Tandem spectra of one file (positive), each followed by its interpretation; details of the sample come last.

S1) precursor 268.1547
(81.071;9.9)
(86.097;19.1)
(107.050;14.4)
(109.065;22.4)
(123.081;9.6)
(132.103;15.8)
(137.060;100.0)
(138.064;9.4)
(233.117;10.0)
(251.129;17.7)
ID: Likely formula C14H18O4 ([M+NH4]+, ion C14H22NO4+). Estimated probability 0.93. Retention 5.9 min.
Peaks: 81.071: C6H9+; 107.050: C7H7O+; 109.065: C7H9O+; 123.081: C8H11O+; 137.060: C8H9O2+; 251.129: C14H19O4+ (NH3 lost)

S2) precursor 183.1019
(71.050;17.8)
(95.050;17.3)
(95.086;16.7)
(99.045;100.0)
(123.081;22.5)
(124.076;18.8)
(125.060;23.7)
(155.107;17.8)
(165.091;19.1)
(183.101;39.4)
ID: Composition C10H15O3+; not identified further. Estimated probability 1.00. Retention 5.9 min.
Peaks: 71.050: C4H7O+; 95.050: C6H7O+ (C4H8O2 lost); 95.086: C7H11+ (C3H4O3 lost); 99.045: C5H7O2+ (C5H8O lost); 123.081: C8H11O+ (C2H4O2 lost); 125.060: C7H9O2+ (C3H6O lost); 155.107: C9H15O2+ (CO lost); 165.091: C10H13O2+ (H2O lost); 183.101: C10H15O3+ precursor

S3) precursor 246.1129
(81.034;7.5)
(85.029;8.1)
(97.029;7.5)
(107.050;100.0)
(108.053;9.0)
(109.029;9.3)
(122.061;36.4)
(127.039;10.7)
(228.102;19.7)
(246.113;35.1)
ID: Composition C14H16NO3+; not identified further. Estimated probability 1.00. Retention 6.0 min.
Peaks: 81.034: C5H5O+; 85.029: C4H5O2+; 97.029: C5H5O2+; 107.050: C7H7O+; 109.029: C6H5O2+; 122.061: C7H8NO+; 127.039: C6H7O3+; 228.102: C14H14NO2+ (H2O lost); 246.113: C14H16NO3+ precursor

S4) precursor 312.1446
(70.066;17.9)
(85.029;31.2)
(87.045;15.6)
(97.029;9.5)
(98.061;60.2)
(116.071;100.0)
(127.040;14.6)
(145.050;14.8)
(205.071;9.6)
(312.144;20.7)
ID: Likely formula C15H21NO6 ([M+H]+, ion C15H22NO6+). Estimated probability 0.72. Retention 6.0 min.
Peaks: 70.066: C4H8N+; 85.029: C4H5O2+; 87.045: C4H7O2+; 97.029: C5H5O2+; 98.061: C5H8NO+; 116.071: C5H10NO2+; 127.040: C6H7O3+; 145.050: C6H9O4+; 205.071: C8H13O6+; 312.144: C15H22NO6+ precursor

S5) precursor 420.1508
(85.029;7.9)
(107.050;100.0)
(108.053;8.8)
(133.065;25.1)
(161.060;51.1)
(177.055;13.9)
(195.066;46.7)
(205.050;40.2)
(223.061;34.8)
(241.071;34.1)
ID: Likely formula C17H22O11 ([M+NH4]+, ion C17H26NO11+). Estimated probability 1.00. Retention 5.9 min.
Peaks: 85.029: C4H5O2+; 107.050: C7H7O+; 133.065: C9H9O+; 161.060: C10H9O2+; 177.055: C10H9O3+; 195.066: C10H11O4+; 205.050: C11H9O4+; 223.061: C11H11O5+; 241.071: C11H13O6+

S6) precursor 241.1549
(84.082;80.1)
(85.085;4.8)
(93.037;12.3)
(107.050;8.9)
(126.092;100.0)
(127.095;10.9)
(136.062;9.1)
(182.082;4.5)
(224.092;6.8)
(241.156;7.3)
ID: Composition C12H21N2O3+; not identified further. Estimated probability 0.99. Retention 5.9 min.
Peaks: 84.082: C5H10N+; 107.050: C7H7O+; 126.092: C7H12NO+; 182.082: C9H12NO3+ (C3H9N lost); 241.156: C12H21N2O3+ precursor

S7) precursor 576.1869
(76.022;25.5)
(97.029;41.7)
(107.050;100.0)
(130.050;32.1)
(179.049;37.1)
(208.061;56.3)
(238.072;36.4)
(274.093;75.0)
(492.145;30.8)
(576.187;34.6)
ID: Likely formula C23H33N3O12S ([M+H]+, ion C23H34N3O12S+). Class: Carboxylic acids and derivatives. Estimated probability 0.98. Retention 6.0 min.
Peaks: 76.022: C2H6NS+; 97.029: C5H5O2+; 107.050: C7H7O+; 130.050: C5H8NO3+; 179.049: C5H11N2O3S+; 208.061: C10H10NO4+; 238.072: C11H12NO5+; 274.093: C11H16NO7+; 492.145: C19H28N2O11S+•; 576.187: C23H34N3O12S+ precursor

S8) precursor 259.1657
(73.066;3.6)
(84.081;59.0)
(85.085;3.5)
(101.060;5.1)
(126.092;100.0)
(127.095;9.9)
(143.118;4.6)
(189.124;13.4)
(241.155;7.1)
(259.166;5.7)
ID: Likely formula C12H22N2O4 ([M+H]+, ion C12H23N2O4+). Class: Carboxylic acids and derivatives. Estimated probability 0.99. Retention 5.9 min.
Ranked candidates for C12H22N2O4 [M+H]+: CCCC(=O)NC(CCCCNC(C)=O)C(=O)O (in silico) 20%; CCCC(=O)NCCCCC(NC(C)=O)C(=O)O (in silico) 4%; not listed 76%
Peaks: 84.081: C5H10N+; 101.060: C5H9O2+; 126.092: C7H12NO+; 143.118: C7H15N2O+; 189.124: C8H17N2O3+ (C4H6O lost); 241.155: C12H21N2O3+ (H2O lost); 259.166: C12H23N2O4+ precursor

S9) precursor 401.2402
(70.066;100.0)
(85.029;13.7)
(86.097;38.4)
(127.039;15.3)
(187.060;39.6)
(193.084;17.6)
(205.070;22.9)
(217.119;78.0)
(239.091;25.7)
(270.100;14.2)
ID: Likely formula C18H32N4O6 ([M+H]+, ion C18H33N4O6+). Class: Polypeptides. Estimated probability 0.99. Retention 6.0 min.
Peaks: 70.066: C4H8N+; 85.029: C4H5O2+; 86.097: C5H12N+; 127.039: C6H7O3+; 187.060: C8H11O5+; 217.119: C9H17N2O4+; 239.091: C10H13N3O4+•

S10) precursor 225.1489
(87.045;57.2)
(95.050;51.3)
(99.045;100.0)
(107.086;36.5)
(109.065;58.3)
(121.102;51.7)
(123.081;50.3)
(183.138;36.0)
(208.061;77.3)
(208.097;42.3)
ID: Likely formula C13H20O3 ([M+H]+, ion C13H21O3+). Estimated probability 0.94. Retention 5.9 min.
Peaks: 87.045: C4H7O2+; 95.050: C6H7O+; 99.045: C5H7O2+; 107.086: C8H11+; 109.065: C7H9O+; 121.102: C9H13+; 123.081: C8H11O+; 183.138: C11H19O2+ (C2H2O lost)

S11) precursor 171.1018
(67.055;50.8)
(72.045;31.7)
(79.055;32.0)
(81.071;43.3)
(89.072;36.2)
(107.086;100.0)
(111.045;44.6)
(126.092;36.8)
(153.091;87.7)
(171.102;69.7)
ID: Likely formula C9H14O3 ([M+H]+, ion C9H15O3+). Estimated probability 0.96. Retention 5.9 min.
Peaks: 67.055: C5H7+; 79.055: C6H7+ (C3H8O3 lost); 81.071: C6H9+ (C3H6O3 lost); 107.086: C8H11+ (CH2O2 + H2O lost); 111.045: C6H7O2+ (C3H8O lost); 153.091: C9H13O2+ (H2O lost); 171.102: C9H15O3+ precursor

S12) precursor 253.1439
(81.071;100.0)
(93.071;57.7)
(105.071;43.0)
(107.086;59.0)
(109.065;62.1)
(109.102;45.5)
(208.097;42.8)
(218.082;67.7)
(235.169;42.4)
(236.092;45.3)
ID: Composition C14H21O4+; not identified further. Estimated probability 0.95. Retention 5.9 min.
Peaks: 81.071: C6H9+; 93.071: C7H9+; 105.071: C8H9+; 107.086: C8H11+; 109.065: C7H9O+; 109.102: C8H13+

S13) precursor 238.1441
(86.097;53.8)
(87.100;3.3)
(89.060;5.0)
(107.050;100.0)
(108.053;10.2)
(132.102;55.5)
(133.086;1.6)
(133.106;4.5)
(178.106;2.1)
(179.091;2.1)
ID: Likely formula C13H19NO3 ([M+H]+, ion C13H20NO3+). Class: Carboxylic acids and derivatives. Estimated probability 0.99. Retention 6.0 min.
Peaks: 86.097: C5H12N+; 107.050: C7H7O+; 132.102: C6H14NO2+

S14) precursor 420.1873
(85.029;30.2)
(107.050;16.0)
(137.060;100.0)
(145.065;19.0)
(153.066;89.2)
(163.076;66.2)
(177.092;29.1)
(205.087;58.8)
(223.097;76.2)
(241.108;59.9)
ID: Likely formula C18H26O10 ([M+NH4]+, ion C18H30NO10+). Estimated probability 0.99. Retention 6.0 min.
Peaks: 85.029: C4H5O2+; 107.050: C7H7O+; 137.060: C8H9O2+; 145.065: C10H9O+; 163.076: C10H11O2+; 177.092: C11H13O2+; 205.087: C12H13O3+; 223.097: C12H15O4+; 241.108: C12H17O5+

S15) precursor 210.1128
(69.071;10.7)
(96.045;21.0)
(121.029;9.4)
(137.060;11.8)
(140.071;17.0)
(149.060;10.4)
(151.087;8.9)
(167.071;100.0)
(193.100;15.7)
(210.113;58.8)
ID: Likely formula C11H15NO3 ([M+H]+, ion C11H16NO3+). Estimated probability 0.71. Retention 5.9 min.
Peaks: 69.071: C5H9+; 96.045: C5H6NO+; 121.029: C7H5O2+ (C4H11NO lost); 137.060: C8H9O2+ (C3H7NO lost); 140.071: C7H10NO2+ (C4H6O lost); 149.060: C9H9O2+ (C2H7NO lost); 167.071: C9H11O3+ (C2H5N lost); 210.113: C11H16NO3+ precursor

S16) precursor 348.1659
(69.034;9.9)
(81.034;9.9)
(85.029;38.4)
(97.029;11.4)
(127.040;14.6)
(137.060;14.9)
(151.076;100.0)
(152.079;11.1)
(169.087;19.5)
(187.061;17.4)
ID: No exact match. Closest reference: 2-Hydroxy-4-(2-hydroxyethyl)phenyl-beta-D-glucopyranoside, OCCc1ccc(OC2OC(CO)C(O)C(O)C2O)c(O)c1 ([M+NH4]+ 334.1496), shifted by +14.0157 (+CH2). 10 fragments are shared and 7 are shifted. That gives C15H22O8 ([M+NH4]+). Reads as one more CH2 (methylated form or homolog). The scaffold is a hypothesis. Retention 5.9 min.
Peaks: 69.034: C4H5O+; 81.034: C5H5O+; 85.029: C4H5O2+; 97.029: C5H5O2+; 127.040: C6H7O3+; 137.060: C8H9O2+; 151.076: C9H11O2+; 169.087: C9H13O3+

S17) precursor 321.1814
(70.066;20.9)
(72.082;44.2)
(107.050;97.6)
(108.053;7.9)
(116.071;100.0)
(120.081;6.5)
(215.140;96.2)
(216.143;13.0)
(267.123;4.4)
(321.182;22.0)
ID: Likely formula C17H24N2O4 ([M+H]+, ion C17H25N2O4+). Class: Carboxylic acids and derivatives. Estimated probability 0.97. Retention 6.0 min.
Ranked candidates for C17H24N2O4 [M+H]+: CC(C)C(NCc1ccccc1O)C(=O)N1CCCC1C(=O)O (in silico) 13%; not listed 87%
Peaks: 70.066: C4H8N+; 72.082: C4H10N+; 107.050: C7H7O+; 116.071: C5H10NO2+; 120.081: C8H10N+; 215.140: C10H19N2O3+; 321.182: C17H25N2O4+ precursor

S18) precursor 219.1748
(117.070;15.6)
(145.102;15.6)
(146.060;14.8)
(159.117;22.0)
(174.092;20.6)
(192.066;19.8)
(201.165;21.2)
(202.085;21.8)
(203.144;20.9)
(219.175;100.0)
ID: Composition C15H23O+; not identified further. Estimated probability 1.00. Retention 6.0 min.
Peaks: 117.070: C9H9+; 145.102: C11H13+ (C4H10O lost); 159.117: C12H15+ (C3H8O lost); 201.165: C15H21+ (H2O lost); 203.144: C14H19O+ (CH4 lost); 219.175: C15H23O+ precursor

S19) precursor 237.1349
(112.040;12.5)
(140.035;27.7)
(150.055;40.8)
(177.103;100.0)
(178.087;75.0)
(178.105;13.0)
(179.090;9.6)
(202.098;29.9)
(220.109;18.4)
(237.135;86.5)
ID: Composition C11H17N4O2+; not identified further. Estimated probability 0.98. Retention 5.9 min.
Peaks: 112.040: C5H6NO2+; 140.035: C4H4N4O2+•; 150.055: C8H8NO2+ (C3H9N3 lost); 177.103: C10H13N2O+ (CH4N2O lost); 178.087: C10H12NO2+ (CH5N3 lost); 202.098: C11H12N3O+ (H2O + NH3 lost); 220.109: C11H14N3O2+ (NH3 lost); 237.135: C11H17N4O2+ precursor

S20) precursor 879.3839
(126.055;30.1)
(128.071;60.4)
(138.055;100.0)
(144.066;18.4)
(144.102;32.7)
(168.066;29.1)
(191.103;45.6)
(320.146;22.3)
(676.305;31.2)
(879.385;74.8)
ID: Likely formula C36H58N6O19 ([M+H]+, ion C36H59N6O19+). Class: Carboxylic acids and derivatives. Estimated probability 0.90. Retention 5.9 min.
Ranked candidates for C36H58N6O19 [M+H]+: CC(=O)NC1C(OC2C3COC(O3)C(NC(C)=O)C2OC(C)C(=O)NC(C(=O)NC(CCC(=O)NC(CCCC(N)C(=O)O)C(=O)O)C(=O)O)C(C)C)OC(CO)C(O)C1O (in silico) 17%; not listed 83%
Peaks: 126.055: C6H8NO2+; 128.071: C6H10NO2+; 138.055: C7H8NO2+; 144.066: C6H10NO3+; 144.102: C7H14NO2+; 168.066: C8H10NO3+; 191.103: C7H15N2O4+; 879.385: C36H59N6O19+ precursor

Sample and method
Organism: Cyrtopodium glutiniferum
Mass spectrometer: Q Exactive Plus
Preparation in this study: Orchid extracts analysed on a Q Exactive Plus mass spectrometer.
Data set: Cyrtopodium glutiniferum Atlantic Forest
